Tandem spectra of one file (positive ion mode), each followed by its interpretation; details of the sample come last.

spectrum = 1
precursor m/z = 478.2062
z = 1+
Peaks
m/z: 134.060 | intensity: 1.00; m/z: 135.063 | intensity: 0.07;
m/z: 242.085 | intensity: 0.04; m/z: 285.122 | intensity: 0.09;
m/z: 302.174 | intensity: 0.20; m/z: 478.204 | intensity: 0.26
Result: Unassigned. Elutes at 1.1 min.

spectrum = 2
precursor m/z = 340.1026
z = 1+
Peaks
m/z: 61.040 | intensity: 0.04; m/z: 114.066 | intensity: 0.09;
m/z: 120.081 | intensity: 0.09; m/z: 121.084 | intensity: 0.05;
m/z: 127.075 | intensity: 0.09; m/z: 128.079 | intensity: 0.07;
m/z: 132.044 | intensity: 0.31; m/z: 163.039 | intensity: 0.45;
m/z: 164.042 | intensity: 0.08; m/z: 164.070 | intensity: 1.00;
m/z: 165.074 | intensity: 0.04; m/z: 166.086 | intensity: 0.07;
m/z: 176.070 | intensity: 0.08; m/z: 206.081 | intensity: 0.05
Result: Fragments: 176.070 C10H10NO2+, 164.070 C9H10NO2+, 163.039 C9H7O3+, 132.044 C8H6NO+, 127.075 C7H11O2+, 120.081 C8H10N+. Likely formula C15H17NO8 ([M+H]+, ion C15H18NO8+). Elutes at 1.1 min.

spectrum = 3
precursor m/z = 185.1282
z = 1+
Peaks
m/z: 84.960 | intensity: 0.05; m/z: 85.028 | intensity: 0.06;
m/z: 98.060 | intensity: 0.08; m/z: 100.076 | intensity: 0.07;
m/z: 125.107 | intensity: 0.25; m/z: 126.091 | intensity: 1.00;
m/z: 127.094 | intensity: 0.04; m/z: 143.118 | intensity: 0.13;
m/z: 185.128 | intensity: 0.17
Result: The ion is C9H17N2O2+. Elutes at 1.1 min.

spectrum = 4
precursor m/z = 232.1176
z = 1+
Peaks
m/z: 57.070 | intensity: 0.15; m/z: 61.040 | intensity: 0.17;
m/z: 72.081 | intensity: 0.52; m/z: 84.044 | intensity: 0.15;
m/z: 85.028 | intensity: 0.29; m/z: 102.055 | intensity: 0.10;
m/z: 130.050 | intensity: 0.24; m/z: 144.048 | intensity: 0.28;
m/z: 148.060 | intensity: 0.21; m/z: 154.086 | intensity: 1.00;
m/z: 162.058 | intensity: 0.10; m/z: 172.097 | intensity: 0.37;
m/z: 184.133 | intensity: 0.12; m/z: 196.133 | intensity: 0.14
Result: Fragment formulas: 172.097 C8H14NO3+, 154.086 C8H12NO2+, 148.060 C5H10NO4+, 130.050 C5H8NO3+, 85.028 C4H5O2+, 72.081 C4H10N+. The ion is C10H18NO5+. Elutes at 1.1 min.

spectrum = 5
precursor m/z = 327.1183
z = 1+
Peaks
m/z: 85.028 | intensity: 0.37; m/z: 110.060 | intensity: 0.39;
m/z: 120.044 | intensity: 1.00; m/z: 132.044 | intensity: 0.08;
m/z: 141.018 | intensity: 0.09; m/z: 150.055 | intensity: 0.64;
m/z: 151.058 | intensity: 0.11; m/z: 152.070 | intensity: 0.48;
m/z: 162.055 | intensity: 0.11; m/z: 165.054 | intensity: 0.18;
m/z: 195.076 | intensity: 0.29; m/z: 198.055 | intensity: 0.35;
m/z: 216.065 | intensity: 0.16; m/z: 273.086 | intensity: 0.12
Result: Fragment formulas: 150.055 C8H8NO2+, 120.044 C7H6NO+. Likely formula C14H18N2O7 ([M+H]+, ion C14H19N2O7+). Elutes at 1.1 min.

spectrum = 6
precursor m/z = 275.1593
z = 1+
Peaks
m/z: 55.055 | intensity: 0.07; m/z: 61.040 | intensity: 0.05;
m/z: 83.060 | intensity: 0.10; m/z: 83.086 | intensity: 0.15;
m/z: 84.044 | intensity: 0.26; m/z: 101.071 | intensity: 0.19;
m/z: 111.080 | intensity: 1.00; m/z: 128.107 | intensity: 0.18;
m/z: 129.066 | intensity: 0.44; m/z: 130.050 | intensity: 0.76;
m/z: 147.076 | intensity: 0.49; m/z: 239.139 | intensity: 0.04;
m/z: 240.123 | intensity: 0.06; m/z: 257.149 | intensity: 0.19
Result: Likely formula C12H22N2O5 ([M+H]+, ion C12H23N2O5+). Likely class: Carboxylic acids and derivatives. Elutes at 1.1 min.
Possible structures for C12H22N2O5 [M+H]+ (probability): N(2)-(3-hydroxy-3-methylhexanoyl)-glutamine, CCCC(C)(O)CC(=O)NC(CCC(N)=O)C(=O)O: 6%; 5-amino-2-(3-hydroxyheptanoylamino)-5-oxopentanoic acid, CCCCC(O)CC(=O)NC(CCC(N)=O)C(=O)O (in silico): 4%; not listed: 90%

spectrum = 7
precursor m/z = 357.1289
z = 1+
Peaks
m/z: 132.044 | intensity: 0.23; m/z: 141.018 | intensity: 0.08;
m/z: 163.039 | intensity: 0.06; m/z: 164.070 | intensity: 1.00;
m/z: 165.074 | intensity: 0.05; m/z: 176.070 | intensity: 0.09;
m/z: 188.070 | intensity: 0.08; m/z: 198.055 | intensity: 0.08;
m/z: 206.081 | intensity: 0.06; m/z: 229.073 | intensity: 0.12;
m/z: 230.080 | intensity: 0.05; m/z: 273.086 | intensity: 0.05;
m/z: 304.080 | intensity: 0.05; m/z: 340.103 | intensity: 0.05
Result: Likely formula C15H17NO8 ([M+NH4]+, ion C15H21N2O8+). Elutes at 1.1 min.
Possible structures for C15H17NO8 [M+NH4]+ (probability): 6-Hydroxy-5-methoxyindole glucuronide, COc1cc2cc[nH]c2cc1OC1OC(C(=O)O)C(O)C(O)C1O: 11%; 5-Hydroxy-6-methoxyindole glucuronide, COc1cc2[nH]ccc2cc1OC1OC(C(=O)O)C(O)C(O)C1O: 4%; not listed: 85%

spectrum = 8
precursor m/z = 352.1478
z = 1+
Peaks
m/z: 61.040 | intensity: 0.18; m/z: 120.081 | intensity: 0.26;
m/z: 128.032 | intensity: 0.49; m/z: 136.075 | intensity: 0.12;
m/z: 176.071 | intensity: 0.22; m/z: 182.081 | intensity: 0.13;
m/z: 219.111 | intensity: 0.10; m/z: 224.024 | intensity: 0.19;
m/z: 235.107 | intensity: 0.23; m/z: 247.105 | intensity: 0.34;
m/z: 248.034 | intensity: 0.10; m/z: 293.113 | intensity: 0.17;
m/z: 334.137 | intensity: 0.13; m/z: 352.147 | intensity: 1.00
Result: Likely formula C14H23N3O6 ([M+Na]+, ion C14H23N3NaO6+). Elutes at 1.1 min.

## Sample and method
Organism or sample type: Homo sapiens
MS platform: Q Exactive
Study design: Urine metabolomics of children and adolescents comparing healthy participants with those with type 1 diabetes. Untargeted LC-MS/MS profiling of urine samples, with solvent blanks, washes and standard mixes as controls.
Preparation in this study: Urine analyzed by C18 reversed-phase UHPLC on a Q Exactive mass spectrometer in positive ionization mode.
Clinical group: type 1 diabetes
Method: C18 RP-UHPLC positive mode, Q Exactive
Material: urine
Project: SEED Grants - - Urine
